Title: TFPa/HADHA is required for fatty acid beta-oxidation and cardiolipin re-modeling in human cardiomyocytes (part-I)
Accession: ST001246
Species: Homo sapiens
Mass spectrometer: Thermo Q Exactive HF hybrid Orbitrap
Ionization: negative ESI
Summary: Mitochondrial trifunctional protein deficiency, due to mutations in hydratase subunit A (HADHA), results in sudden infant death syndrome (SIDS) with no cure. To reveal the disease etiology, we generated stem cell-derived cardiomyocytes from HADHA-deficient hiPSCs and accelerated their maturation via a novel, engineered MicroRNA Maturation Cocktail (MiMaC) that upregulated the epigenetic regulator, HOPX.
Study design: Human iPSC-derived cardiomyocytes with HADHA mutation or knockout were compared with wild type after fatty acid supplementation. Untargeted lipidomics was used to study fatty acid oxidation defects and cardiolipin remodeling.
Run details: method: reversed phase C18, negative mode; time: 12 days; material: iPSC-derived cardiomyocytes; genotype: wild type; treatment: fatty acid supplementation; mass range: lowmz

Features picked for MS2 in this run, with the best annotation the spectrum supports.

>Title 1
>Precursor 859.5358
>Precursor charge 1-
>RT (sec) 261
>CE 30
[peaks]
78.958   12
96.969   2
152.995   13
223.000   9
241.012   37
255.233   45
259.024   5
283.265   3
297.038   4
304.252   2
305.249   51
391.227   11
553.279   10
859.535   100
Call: Level 3: PI 16:0_20:3 | C45H81O13P | [M-H]-.
Peak formulas, by exact mass: 96.969 = H2O4P-; 223.000 = C6H8O7P-; 241.012 = C6H10O8P-; 255.233 = C16H31O2-; 283.265 = C18H35O2-; 297.038 = C9H14O9P-; 305.249 = C20H33O2-; 391.227 = C26H31O3-; 553.279 = C25H46O11P-; 859.535 = C45H80O13P- precursor

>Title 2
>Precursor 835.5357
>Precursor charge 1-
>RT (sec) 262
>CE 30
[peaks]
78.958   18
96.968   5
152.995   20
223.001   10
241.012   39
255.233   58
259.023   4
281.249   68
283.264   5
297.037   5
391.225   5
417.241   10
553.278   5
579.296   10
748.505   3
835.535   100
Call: phosphatidylinositol; PI 16:0_18:1; C43H81O13P; [M-H]-.
Peak formulas, by exact mass: 152.995 = C3H6O5P-; 223.001 = C6H8O7P-; 241.012 = C6H10O8P-; 255.233 = C16H31O2-; 259.023 = C6H12O9P-; 281.249 = C18H33O2-; 283.264 = C18H35O2-; 297.037 = C9H14O9P-; 391.225 = C19H36O6P-; 417.241 = C21H38O6P-; 553.278 = C25H46O11P-; 835.535 = C43H80O13P- precursor

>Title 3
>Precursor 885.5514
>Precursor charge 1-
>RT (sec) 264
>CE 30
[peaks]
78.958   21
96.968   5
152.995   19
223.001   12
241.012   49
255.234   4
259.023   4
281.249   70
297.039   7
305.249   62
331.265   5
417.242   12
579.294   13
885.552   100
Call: [M-H]- of PI 18:1_20:3, C47H83O13P (rule-based lipid annotation).
Peak formulas, by exact mass: 152.995 = C3H6O5P-; 223.001 = C6H8O7P-; 241.012 = C6H10O8P-; 255.234 = C16H31O2-; 259.023 = C6H12O9P-; 281.249 = C18H33O2-; 297.039 = C9H14O9P-; 305.249 = C20H33O2-; 331.265 = C22H35O2-; 417.242 = C21H38O6P-; 579.294 = C27H48O11P-; 885.552 = C47H82O13P- precursor

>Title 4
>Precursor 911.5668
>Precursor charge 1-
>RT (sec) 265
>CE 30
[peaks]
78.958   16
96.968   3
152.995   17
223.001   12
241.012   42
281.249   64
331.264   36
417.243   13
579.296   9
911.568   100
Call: Fragments are those of a phosphatidylinositol. Mass fits PI 18:1_22:4, C49H85O13P, as [M-H]-.
Peak formulas, by exact mass: 152.995 = C3H6O5P-; 223.001 = C6H8O7P-; 241.012 = C6H10O8P-; 281.249 = C18H33O2-; 331.264 = C22H35O2-; 417.243 = C28H33O3-; 911.568 = C49H84O13P- precursor

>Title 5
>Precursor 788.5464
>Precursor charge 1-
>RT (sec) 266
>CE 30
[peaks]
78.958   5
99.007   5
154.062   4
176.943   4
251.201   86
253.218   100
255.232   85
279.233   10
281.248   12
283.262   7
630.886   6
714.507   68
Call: phosphatidylcholine; PC 32:2; C40H76NO8P; [M+CH3COO]-.
Peak formulas, by exact mass: 251.201 = C16H27O2-; 253.218 = C16H29O2-; 255.232 = C16H31O2-; 279.233 = C18H31O2-; 281.248 = C18H33O2-; 714.507 = C39H73NO8P- (C3H6O2 lost)

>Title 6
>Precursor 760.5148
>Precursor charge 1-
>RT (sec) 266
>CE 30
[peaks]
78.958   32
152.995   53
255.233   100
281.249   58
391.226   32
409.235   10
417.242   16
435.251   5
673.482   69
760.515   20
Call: Fragments are those of a phosphatidylserine. Mass fits PS 16:0_18:1, C40H76NO10P, as [M-H]-.
Peak formulas, by exact mass: 152.995 = C3H6O5P-; 255.233 = C16H31O2-; 281.249 = C18H33O2-; 391.226 = C19H36O6P-; 417.242 = C28H33O3-; 435.251 = C21H40O7P-; 673.482 = C37H70O8P- (C3H5NO2 lost); 760.515 = C40H75NO10P- precursor

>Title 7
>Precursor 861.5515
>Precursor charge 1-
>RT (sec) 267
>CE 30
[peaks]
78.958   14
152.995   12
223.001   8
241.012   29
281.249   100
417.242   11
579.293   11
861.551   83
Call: [M-H]- of PI 18:1_18:1, C45H83O13P (rule-based lipid annotation).
Peak formulas, by exact mass: 152.995 = C3H6O5P-; 223.001 = C6H8O7P-; 241.012 = C6H10O8P-; 281.249 = C18H33O2-; 417.242 = C21H38O6P-; 579.293 = C27H48O11P-; 861.551 = C45H82O13P- precursor

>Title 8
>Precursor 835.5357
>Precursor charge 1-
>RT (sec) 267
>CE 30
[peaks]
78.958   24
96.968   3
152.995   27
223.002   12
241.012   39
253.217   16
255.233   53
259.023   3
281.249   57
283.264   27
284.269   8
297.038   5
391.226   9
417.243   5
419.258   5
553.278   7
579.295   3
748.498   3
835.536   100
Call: Level 3: PI 16:0_18:1 | C43H81O13P | [M-H]-. Chain lengths come from the fragments; sn-positions and double-bond positions are open.
Peak formulas, by exact mass: 152.995 = C3H6O5P-; 223.002 = C6H8O7P-; 241.012 = C6H10O8P-; 253.217 = C16H29O2-; 255.233 = C16H31O2-; 259.023 = C6H12O9P-; 281.249 = C18H33O2-; 283.264 = C18H35O2-; 297.038 = C9H14O9P-; 391.226 = C19H36O6P-; 417.243 = C28H33O3-; 419.258 = C21H40O6P-; 553.278 = C25H46O11P-; 579.295 = C27H48O11P-; 835.536 = C43H80O13P- precursor
